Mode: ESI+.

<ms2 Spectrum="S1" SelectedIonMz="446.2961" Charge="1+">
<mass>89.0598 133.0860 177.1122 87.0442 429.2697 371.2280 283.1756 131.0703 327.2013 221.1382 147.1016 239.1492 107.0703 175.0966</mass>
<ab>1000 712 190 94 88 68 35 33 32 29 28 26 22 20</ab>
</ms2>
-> Ion C19H44NO10+, likely [M+NH4]+ of C19H40O10; structure open. Class: Organooxygen compounds. tR 4.3 min.
Peak formulas, by exact mass: 429.2697 = C19H41O10+ loss of NH3; 371.2280 = C16H35O9+ loss of C3H9NO; 177.1122 = C8H17O4+; 133.0860 = C6H13O3+; 89.0598 = C4H9O2+; 87.0442 = C4H7O2+
Candidates for C19H40O10 [M+NH4]+, with the chance of each: CC(O)COCCOCCOCCOCCOCCOCCOCCOCCO, p=27%; CC(CO)OCCOCCOCCOCCOCCOCCOCCOCCO (in silico), p=9%; nonaethylene glycol monomethyl ether, COCCOCCOCCOCCOCCOCCOCCOCCOCCO, p=7%; OCCCOCCOCCOCCOCCOCCOCCOCCOCCO (in silico), p=4%; none of these, p=53%

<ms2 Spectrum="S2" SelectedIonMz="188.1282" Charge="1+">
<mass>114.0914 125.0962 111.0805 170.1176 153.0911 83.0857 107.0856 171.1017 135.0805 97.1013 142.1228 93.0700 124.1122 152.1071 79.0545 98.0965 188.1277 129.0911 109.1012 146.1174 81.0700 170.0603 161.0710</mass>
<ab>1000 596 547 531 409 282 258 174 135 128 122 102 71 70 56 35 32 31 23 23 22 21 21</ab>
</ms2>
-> The ion is C9H18NO3+. tR 4.2 min.
Peak formulas, by exact mass: 188.1277 = C9H18NO3+ (precursor); 171.1017 = C9H15O3+ loss of NH3; 170.1176 = C9H16NO2+ loss of H2O; 153.0911 = C9H13O2+ loss of H2O + NH3; 152.1071 = C9H14NO+ loss of 2 H2O; 142.1228 = C8H16NO+ loss of CH2O2; 135.0805 = C9H11O+ loss of 2 H2O + NH3; 125.0962 = C8H13O+ loss of CH5NO2; 124.1122 = C8H14N+ loss of CH2O2 + H2O; 114.0914 = C6H12NO+ loss of C3H6O2; 111.0805 = C7H11O+ loss of C2H7NO2; 107.0856 = C8H11+ loss of CH7NO3; 97.1013 = C7H13+ loss of C2H5NO3; 93.0700 = C7H9+ loss of C2H9NO3; 83.0857 = C6H11+; 79.0545 = C6H7+

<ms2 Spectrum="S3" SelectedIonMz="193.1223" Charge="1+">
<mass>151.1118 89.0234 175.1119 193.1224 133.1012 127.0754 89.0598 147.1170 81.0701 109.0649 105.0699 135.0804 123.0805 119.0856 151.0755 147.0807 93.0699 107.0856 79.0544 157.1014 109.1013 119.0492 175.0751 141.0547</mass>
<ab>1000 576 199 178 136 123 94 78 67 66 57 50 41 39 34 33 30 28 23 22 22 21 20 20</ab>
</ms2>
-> The ion is C12H17O2+. tR 4.4 min.
Peak formulas, by exact mass: 193.1224 = C12H17O2+ (precursor); 175.1119 = C12H15O+ loss of H2O; 151.1118 = C10H15O+ loss of C2H2O; 147.1170 = C11H15+ loss of CH2O2; 135.0804 = C9H11O+ loss of C3H6O; 133.1012 = C10H13+ loss of C2H4O2; 127.0754 = C7H11O2+ loss of C5H6; 123.0805 = C8H11O+ loss of C4H6O; 109.0649 = C7H9O+ loss of C5H8O; 105.0699 = C8H9+ loss of C4H8O2; 81.0701 = C6H9+

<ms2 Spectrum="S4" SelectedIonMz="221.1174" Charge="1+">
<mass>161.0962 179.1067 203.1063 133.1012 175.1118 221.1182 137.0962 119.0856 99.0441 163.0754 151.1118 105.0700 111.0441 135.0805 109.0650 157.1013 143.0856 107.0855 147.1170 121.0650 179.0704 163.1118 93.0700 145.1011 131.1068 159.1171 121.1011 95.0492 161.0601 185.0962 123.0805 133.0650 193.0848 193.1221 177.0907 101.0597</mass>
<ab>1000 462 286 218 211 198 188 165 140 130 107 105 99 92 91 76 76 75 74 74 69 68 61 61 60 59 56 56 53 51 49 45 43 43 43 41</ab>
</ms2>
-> The ion is C13H17O3+. tR 4.2 min.
Peak formulas, by exact mass: 221.1182 = C13H17O3+ (precursor); 203.1063 = C13H15O2+ loss of H2O; 193.1221 = C12H17O2+ loss of CO; 185.0962 = C13H13O+ loss of 2 H2O; 179.1067 = C11H15O2+ loss of C2H2O; 179.0704 = C10H11O3+ loss of C3H6; 177.0907 = C11H13O2+ loss of C2H4O; 175.1118 = C12H15O+ loss of CH2O2; 163.1118 = C11H15O+ loss of C2H2O2; 163.0754 = C10H11O2+ loss of C3H6O; 161.0962 = C11H13O+ loss of C2H4O2; 161.0601 = C10H9O2+ loss of C3H8O; 159.1171 = C12H15+ loss of CH2O3; 157.1013 = C12H13+ loss of CH2O2 + H2O; 151.1118 = C10H15O+ loss of C3H2O2; 147.1170 = C11H15+ loss of C2H2O3; 145.1011 = C11H13+ loss of C2H4O3; 143.0856 = C11H11+ loss of C2H6O3; 137.0962 = C9H13O+ loss of C4H4O2; 135.0805 = C9H11O+ loss of C4H6O2; 133.1012 = C10H13+ loss of C3H4O3; 133.0650 = C9H9O+ loss of C4H8O2; 123.0805 = C8H11O+ loss of C5H6O2; 121.1011 = C9H13+; 121.0650 = C8H9O+; 119.0856 = C9H11+; 111.0441 = C6H7O2+; 109.0650 = C7H9O+; 107.0855 = C8H11+; 105.0700 = C8H9+; 101.0597 = C5H9O2+; 99.0441 = C5H7O2+; 95.0492 = C6H7O+; 93.0700 = C7H9+

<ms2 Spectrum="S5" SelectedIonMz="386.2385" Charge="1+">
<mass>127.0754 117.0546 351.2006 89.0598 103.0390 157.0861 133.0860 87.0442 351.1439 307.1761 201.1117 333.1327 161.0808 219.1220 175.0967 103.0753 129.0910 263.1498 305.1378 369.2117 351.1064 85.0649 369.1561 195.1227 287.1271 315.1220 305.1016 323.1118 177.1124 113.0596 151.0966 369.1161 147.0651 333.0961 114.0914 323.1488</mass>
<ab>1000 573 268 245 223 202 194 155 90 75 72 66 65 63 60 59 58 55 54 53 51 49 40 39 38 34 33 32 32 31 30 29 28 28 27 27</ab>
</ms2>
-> Ion C16H36NO9+, likely [M+NH4]+ of C16H32O9; structure open. Class: Organooxygen compounds. tR 4.3 min.
Peak formulas, by exact mass: 369.2117 = C16H33O9+ loss of NH3; 351.2006 = C16H31O8+ loss of H2O + NH3; 307.1761 = C14H27O7+ loss of C2H9NO2; 201.1117 = C10H17O4+; 175.0967 = C8H15O4+; 161.0808 = C7H13O4+; 157.0861 = C8H13O3+; 133.0860 = C6H13O3+; 129.0910 = C7H13O2+; 127.0754 = C7H11O2+; 117.0546 = C5H9O3+; 103.0753 = C5H11O2+; 103.0390 = C4H7O3+; 89.0598 = C4H9O2+; 87.0442 = C4H7O2+; 85.0649 = C5H9O+

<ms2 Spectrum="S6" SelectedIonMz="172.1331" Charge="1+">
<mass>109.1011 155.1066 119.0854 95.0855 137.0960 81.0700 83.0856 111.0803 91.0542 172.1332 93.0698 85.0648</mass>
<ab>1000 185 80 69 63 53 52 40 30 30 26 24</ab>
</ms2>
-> Ion C9H18NO2+, likely [M+NH4]+ of C9H14O2; structure open. tR 4.3 min.
Peak formulas, by exact mass: 172.1332 = C9H18NO2+ (precursor); 155.1066 = C9H15O2+ loss of NH3; 137.0960 = C9H13O+ loss of H2O + NH3; 119.0854 = C9H11+ loss of 2 H2O + NH3; 109.1011 = C8H13+ loss of CH5NO2; 95.0855 = C7H11+ loss of C2H7NO2; 83.0856 = C6H11+ loss of C3H7NO2; 81.0700 = C6H9+ loss of C3H9NO2

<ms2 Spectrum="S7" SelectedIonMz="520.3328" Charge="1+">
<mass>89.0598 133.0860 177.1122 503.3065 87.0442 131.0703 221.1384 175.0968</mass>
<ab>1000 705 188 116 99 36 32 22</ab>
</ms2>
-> Level 2: undecaethylene glycol | C22H46O12 | [M+NH4]+ | C(COCCOCCOCCOCCOCCO)OCCOCCOCCOCCOCCO. Belongs to Organic oxygen compounds > Organooxygen compounds. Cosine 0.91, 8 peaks. tR 4.3 min.
Peak formulas, by exact mass: 503.3065 = C22H47O12+ loss of NH3; 221.1384 = C10H21O5+ (piece *CCOCCOCCOCCOCCO); 177.1122 = C8H17O4+ (piece *CCOCCOCCOCCO); 175.0968 = C8H15O4+; 133.0860 = C6H13O3+ (piece *CCOCCOCCO); 131.0703 = C6H11O3+; 89.0598 = C4H9O2+ (piece *CCOCCO); 87.0442 = C4H7O2+

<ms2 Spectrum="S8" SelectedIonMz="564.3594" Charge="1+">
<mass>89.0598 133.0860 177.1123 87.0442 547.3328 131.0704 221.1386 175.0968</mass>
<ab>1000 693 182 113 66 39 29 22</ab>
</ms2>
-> C24H50O13, seen as [M+NH4]+. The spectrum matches dodecaethylene glycol, OCCOCCOCCOCCOCCOCCOCCOCCOCCOCCOCCOCCO (MSI level 2). Compound class: Organic oxygen compounds / Organooxygen compounds. tR 4.4 min.
Peak formulas, by exact mass: 547.3328 = C24H51O13+ loss of NH3; 221.1386 = C10H21O5+ (piece *CCOCCOCCOCCOCCO); 177.1123 = C8H17O4+ (piece *CCOCCOCCOCCO); 175.0968 = C8H15O4+; 133.0860 = C6H13O3+ (piece *CCOCCOCCO); 131.0704 = C6H11O3+; 89.0598 = C4H9O2+ (piece *CCOCCO); 87.0442 = C4H7O2+

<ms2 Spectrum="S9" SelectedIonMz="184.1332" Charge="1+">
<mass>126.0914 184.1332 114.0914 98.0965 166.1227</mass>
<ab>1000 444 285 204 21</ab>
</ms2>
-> The ion is C10H18NO2+. tR 4.3 min.
Peak formulas, by exact mass: 184.1332 = C10H18NO2+ (precursor); 126.0914 = C7H12NO+ loss of C3H6O; 114.0914 = C6H12NO+ loss of C4H6O; 98.0965 = C6H12N+ loss of C4H6O2

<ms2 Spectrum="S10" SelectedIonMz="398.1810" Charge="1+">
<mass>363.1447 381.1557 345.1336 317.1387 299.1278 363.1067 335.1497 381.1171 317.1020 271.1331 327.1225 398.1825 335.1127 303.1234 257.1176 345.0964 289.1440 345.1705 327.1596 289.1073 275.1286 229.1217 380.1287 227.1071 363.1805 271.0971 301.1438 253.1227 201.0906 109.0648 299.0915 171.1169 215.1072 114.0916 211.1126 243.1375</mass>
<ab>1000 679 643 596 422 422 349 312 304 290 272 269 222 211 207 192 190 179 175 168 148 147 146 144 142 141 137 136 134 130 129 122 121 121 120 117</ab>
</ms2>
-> Ion C19H28NO8+, likely [M+NH4]+ of C19H24O8; structure open. tR 4.2 min.
Peak formulas, by exact mass: 398.1825 = C19H28NO8+ (precursor); 381.1557 = C19H25O8+ loss of NH3; 363.1447 = C19H23O7+ loss of H2O + NH3; 345.1336 = C19H21O6+ loss of 2 H2O + NH3; 335.1497 = C18H23O6+ loss of CH5NO2; 335.1127 = C17H19O7+ loss of C2H9NO; 327.1225 = C19H19O5+ loss of H9NO3; 317.1387 = C18H21O5+ loss of CH7NO3; 317.1020 = C17H17O6+ loss of C2H11NO2; 303.1234 = C17H19O5+ loss of C2H9NO3; 301.1438 = C18H21O4+ loss of CH7NO4; 299.1278 = C18H19O4+ loss of CH9NO4; 299.0915 = C17H15O5+ loss of C2H13NO3; 289.1440 = C17H21O4+; 289.1073 = C16H17O5+; 275.1286 = C16H19O4+; 271.1331 = C17H19O3+; 271.0971 = C16H15O4+; 257.1176 = C16H17O3+; 253.1227 = C17H17O2+; 243.1375 = C16H19O2+; 229.1217 = C15H17O2+; 215.1072 = C14H15O2+; 211.1126 = C15H15O+; 201.0906 = C13H13O2+; 171.1169 = C13H15+; 109.0648 = C7H9O+

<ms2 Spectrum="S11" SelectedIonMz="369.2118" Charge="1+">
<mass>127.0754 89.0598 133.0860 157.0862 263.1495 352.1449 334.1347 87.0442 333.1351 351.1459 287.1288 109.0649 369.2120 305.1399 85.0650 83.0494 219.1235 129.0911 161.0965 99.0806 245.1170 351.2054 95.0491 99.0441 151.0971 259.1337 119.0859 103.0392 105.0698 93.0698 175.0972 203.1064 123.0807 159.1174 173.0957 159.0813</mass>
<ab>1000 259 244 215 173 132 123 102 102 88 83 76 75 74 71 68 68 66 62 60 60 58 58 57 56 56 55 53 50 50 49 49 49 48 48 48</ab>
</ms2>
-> Ion C16H33O9+, likely [M+H]+ of C16H32O9; structure open. tR 4.3 min.
Peak formulas, by exact mass: 369.2120 = C16H33O9+ (precursor); 263.1495 = C12H23O6+; 219.1235 = C10H19O5+; 175.0972 = C8H15O4+; 173.0957 = C12H13O+; 161.0965 = C11H13O+; 159.1174 = C12H15+; 159.0813 = C11H11O+; 157.0862 = C8H13O3+; 151.0971 = C6H15O4+; 133.0860 = C6H13O3+; 129.0911 = C7H13O2+; 127.0754 = C7H11O2+; 123.0807 = C8H11O+; 119.0859 = C9H11+; 109.0649 = C7H9O+; 105.0698 = C8H9+; 103.0392 = C4H7O3+; 99.0806 = C6H11O+; 99.0441 = C5H7O2+; 95.0491 = C6H7O+; 93.0698 = C7H9+; 89.0598 = C4H9O2+; 87.0442 = C4H7O2+; 85.0650 = C5H9O+; 83.0494 = C5H7O+

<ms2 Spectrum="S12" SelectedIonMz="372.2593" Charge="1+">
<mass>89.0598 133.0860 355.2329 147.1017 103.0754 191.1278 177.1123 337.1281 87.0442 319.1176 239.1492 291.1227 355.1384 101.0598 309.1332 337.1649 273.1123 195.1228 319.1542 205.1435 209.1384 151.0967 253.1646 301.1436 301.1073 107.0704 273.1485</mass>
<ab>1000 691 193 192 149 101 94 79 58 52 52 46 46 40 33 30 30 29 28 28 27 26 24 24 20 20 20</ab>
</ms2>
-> Ion C16H38NO8+, likely [M+NH4]+ of C16H34O8; structure open. Class: Organooxygen compounds. tR 4.3 min.
Peak formulas, by exact mass: 355.2329 = C16H35O8+ loss of NH3; 239.1492 = C10H23O6+; 191.1278 = C9H19O4+; 177.1123 = C8H17O4+; 147.1017 = C7H15O3+; 133.0860 = C6H13O3+; 103.0754 = C5H11O2+; 89.0598 = C4H9O2+; 87.0442 = C4H7O2+

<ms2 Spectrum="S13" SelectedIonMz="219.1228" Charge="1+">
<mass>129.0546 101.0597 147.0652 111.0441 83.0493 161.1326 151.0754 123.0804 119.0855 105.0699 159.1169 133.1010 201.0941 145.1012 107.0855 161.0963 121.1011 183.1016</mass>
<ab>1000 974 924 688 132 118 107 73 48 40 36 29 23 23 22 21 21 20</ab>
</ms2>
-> Ion C10H19O5+, likely [M+H]+ of C10H18O5; structure open. tR 4.3 min.
Peak formulas, by exact mass: 151.0754 = C9H11O2+ loss of CH8O3; 147.0652 = C6H11O4+ loss of C4H8O; 129.0546 = C6H9O3+ loss of C4H10O2; 123.0804 = C8H11O+ loss of C2H8O4; 119.0855 = C9H11+; 111.0441 = C6H7O2+; 105.0699 = C8H9+; 101.0597 = C5H9O2+; 83.0493 = C5H7O+

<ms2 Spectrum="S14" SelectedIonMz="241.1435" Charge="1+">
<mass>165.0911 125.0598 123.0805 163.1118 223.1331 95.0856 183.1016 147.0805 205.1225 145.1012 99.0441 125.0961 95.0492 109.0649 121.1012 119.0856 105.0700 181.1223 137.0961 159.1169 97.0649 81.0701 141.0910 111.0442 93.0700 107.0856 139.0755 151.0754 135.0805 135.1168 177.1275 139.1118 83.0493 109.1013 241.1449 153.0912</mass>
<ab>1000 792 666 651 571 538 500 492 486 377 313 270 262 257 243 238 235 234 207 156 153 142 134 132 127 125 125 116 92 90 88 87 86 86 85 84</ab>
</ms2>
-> Ion C13H21O4+, likely [M+H]+ of C13H20O4; structure open. tR 4.4 min.
Peak formulas, by exact mass: 241.1449 = C13H21O4+ (precursor); 223.1331 = C13H19O3+ loss of H2O; 205.1225 = C13H17O2+ loss of 2 H2O; 183.1016 = C10H15O3+ loss of C3H6O; 181.1223 = C11H17O2+ loss of C2H4O2; 177.1275 = C12H17O+ loss of CH2O2 + H2O; 165.0911 = C10H13O2+ loss of C3H8O2; 163.1118 = C11H15O+ loss of C2H6O3; 159.1169 = C12H15+ loss of CH6O4; 153.0912 = C9H13O2+ loss of C4H8O2; 151.0754 = C9H11O2+ loss of C4H10O2; 147.0805 = C10H11O+ loss of C3H10O3; 145.1012 = C11H13+ loss of C2H8O4; 141.0910 = C8H13O2+; 139.1118 = C9H15O+; 139.0755 = C8H11O2+; 137.0961 = C9H13O+; 135.1168 = C10H15+; 135.0805 = C9H11O+; 125.0961 = C8H13O+; 125.0598 = C7H9O2+; 123.0805 = C8H11O+; 121.1012 = C9H13+; 119.0856 = C9H11+; 111.0442 = C6H7O2+; 109.1013 = C8H13+; 109.0649 = C7H9O+; 107.0856 = C8H11+; 105.0700 = C8H9+; 99.0441 = C5H7O2+; 97.0649 = C6H9O+; 95.0856 = C7H11+; 95.0492 = C6H7O+; 93.0700 = C7H9+; 83.0493 = C5H7O+; 81.0701 = C6H9+
Candidates for C13H20O4 [M+H]+, with the chance of each: CC(=O)CC1CCC2OC3CC2(COC3C)O1, p=14%; none of these, p=86%

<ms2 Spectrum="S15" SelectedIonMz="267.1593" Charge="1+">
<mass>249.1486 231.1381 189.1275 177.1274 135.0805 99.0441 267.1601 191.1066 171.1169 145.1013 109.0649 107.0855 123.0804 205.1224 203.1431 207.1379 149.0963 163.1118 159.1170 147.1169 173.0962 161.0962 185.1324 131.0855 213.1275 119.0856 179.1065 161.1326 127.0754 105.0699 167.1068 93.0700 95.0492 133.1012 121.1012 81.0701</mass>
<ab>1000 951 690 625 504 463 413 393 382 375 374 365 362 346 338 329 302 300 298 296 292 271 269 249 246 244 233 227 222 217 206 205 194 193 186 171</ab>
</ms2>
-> The ion is C15H23O4+. tR 4.4 min.
Peak formulas, by exact mass: 267.1601 = C15H23O4+ (precursor); 249.1486 = C15H21O3+ loss of H2O; 231.1381 = C15H19O2+ loss of 2 H2O; 213.1275 = C15H17O+ loss of 3 H2O; 207.1379 = C13H19O2+ loss of C2H4O2; 205.1224 = C13H17O2+ loss of C2H6O2; 203.1431 = C14H19O+ loss of CH2O2 + H2O; 191.1066 = C12H15O2+ loss of C3H8O2; 189.1275 = C13H17O+ loss of C2H6O3; 185.1324 = C14H17+ loss of CH6O4; 179.1065 = C11H15O2+ loss of C4H8O2; 177.1274 = C12H17O+ loss of C3H6O3; 173.0962 = C12H13O+ loss of C3H10O3; 171.1169 = C13H15+ loss of C2H8O4; 167.1068 = C10H15O2+; 163.1118 = C11H15O+; 161.1326 = C12H17+; 161.0962 = C11H13O+; 159.1170 = C12H15+; 149.0963 = C10H13O+; 147.1169 = C11H15+; 145.1013 = C11H13+; 135.0805 = C9H11O+; 133.1012 = C10H13+; 131.0855 = C10H11+; 127.0754 = C7H11O2+; 123.0804 = C8H11O+; 121.1012 = C9H13+; 119.0856 = C9H11+; 109.0649 = C7H9O+; 107.0855 = C8H11+; 105.0699 = C8H9+; 99.0441 = C5H7O2+; 95.0492 = C6H7O+; 93.0700 = C7H9+; 81.0701 = C6H9+
Candidates, with the chance of each: Dihydroartemisinin, CC1CCC2C(C)C(O)OC3OC4(C)CCC1C32OO4 as [M+H-H2O]+, p=5%; CC1=COC2OC3(C)CCC4C(C)CCC1C24OO3 as [M+H]+, p=5%; none of these, p=90%

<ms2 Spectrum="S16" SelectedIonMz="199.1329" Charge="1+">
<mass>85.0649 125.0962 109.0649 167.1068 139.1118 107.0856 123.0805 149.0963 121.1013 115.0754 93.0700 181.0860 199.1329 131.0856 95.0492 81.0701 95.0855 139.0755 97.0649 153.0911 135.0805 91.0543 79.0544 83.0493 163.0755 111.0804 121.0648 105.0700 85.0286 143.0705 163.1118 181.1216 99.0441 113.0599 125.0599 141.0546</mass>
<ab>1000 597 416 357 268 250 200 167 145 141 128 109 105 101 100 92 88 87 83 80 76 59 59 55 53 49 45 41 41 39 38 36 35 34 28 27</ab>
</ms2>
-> Ion C11H19O3+, likely [M+H]+ of C11H18O3; structure open. tR 4.4 min.
Peak formulas, by exact mass: 199.1329 = C11H19O3+ (precursor); 167.1068 = C10H15O2+ loss of CH4O; 153.0911 = C9H13O2+ loss of C2H6O; 149.0963 = C10H13O+ loss of CH6O2; 139.1118 = C9H15O+ loss of C2H4O2; 139.0755 = C8H11O2+ loss of C3H8O; 135.0805 = C9H11O+ loss of C2H8O2; 131.0856 = C10H11+ loss of CH8O3; 125.0962 = C8H13O+ loss of C3H6O2; 123.0805 = C8H11O+ loss of C3H8O2; 121.1013 = C9H13+ loss of C2H6O3; 121.0648 = C8H9O+ loss of C3H10O2; 115.0754 = C6H11O2+ loss of C5H8O; 111.0804 = C7H11O+ loss of C4H8O2; 109.0649 = C7H9O+ loss of C4H10O2; 107.0856 = C8H11+ loss of C3H8O3; 105.0700 = C8H9+ loss of C3H10O3; 97.0649 = C6H9O+; 95.0855 = C7H11+; 95.0492 = C6H7O+; 93.0700 = C7H9+; 91.0543 = C7H7+; 85.0649 = C5H9O+; 85.0286 = C4H5O2+; 83.0493 = C5H7O+; 81.0701 = C6H9+; 79.0544 = C6H7+

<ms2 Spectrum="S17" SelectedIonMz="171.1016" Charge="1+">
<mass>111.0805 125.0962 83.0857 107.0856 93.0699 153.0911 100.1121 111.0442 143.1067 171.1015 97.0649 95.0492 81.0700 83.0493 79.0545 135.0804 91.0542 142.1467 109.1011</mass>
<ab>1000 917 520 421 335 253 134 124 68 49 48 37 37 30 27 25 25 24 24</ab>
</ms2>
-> Ion C9H15O3+, likely [M+H]+ of C9H14O3; structure open. Class: Lactones. tR 4.5 min.
Peak formulas, by exact mass: 171.1015 = C9H15O3+ (precursor); 153.0911 = C9H13O2+ loss of H2O; 143.1067 = C8H15O2+ loss of CO; 125.0962 = C8H13O+ loss of CH2O2; 111.0805 = C7H11O+ loss of C2H4O2; 111.0442 = C6H7O2+ loss of C3H8O; 107.0856 = C8H11+ loss of CH2O2 + H2O; 97.0649 = C6H9O+ loss of C3H6O2; 93.0699 = C7H9+ loss of C2H6O3; 83.0857 = C6H11+ loss of C3H4O3

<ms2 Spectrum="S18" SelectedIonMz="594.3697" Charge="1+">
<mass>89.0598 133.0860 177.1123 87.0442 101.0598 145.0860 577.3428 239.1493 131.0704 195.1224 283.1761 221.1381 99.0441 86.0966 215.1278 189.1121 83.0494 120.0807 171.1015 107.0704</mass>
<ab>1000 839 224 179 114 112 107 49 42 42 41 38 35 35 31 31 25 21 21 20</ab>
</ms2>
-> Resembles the [M+NH4]+ spectrum of dodecaethylene glycol (OCCOCCOCCOCCOCCOCCOCCOCCOCCOCCOCCOCCO, m/z 564.3590); the precursor differs by +CH2O. So [M+NH4]+ of C25H52O14. The link is tentative. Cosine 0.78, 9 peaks. tR 4.3 min.
Peak formulas, by exact mass: 577.3428 = C25H53O14+ loss of NH3; 221.1381 = C10H21O5+; 177.1123 = C8H17O4+; 133.0860 = C6H13O3+; 131.0704 = C6H11O3+; 120.0807 = C8H10N+; 89.0598 = C4H9O2+; 87.0442 = C4H7O2+

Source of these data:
Source given for the study: environmental samples
Mass spectrometer: Q Exactive
Study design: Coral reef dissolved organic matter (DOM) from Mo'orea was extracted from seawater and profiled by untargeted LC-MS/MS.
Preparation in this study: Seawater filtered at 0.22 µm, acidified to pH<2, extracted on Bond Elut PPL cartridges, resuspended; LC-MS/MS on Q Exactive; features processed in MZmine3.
Setting: coral reef, Mo'orea
Method: Q Exactive LC-MS/MS, PPL extract
Material: seawater DOM (PPL extract)
Dataset: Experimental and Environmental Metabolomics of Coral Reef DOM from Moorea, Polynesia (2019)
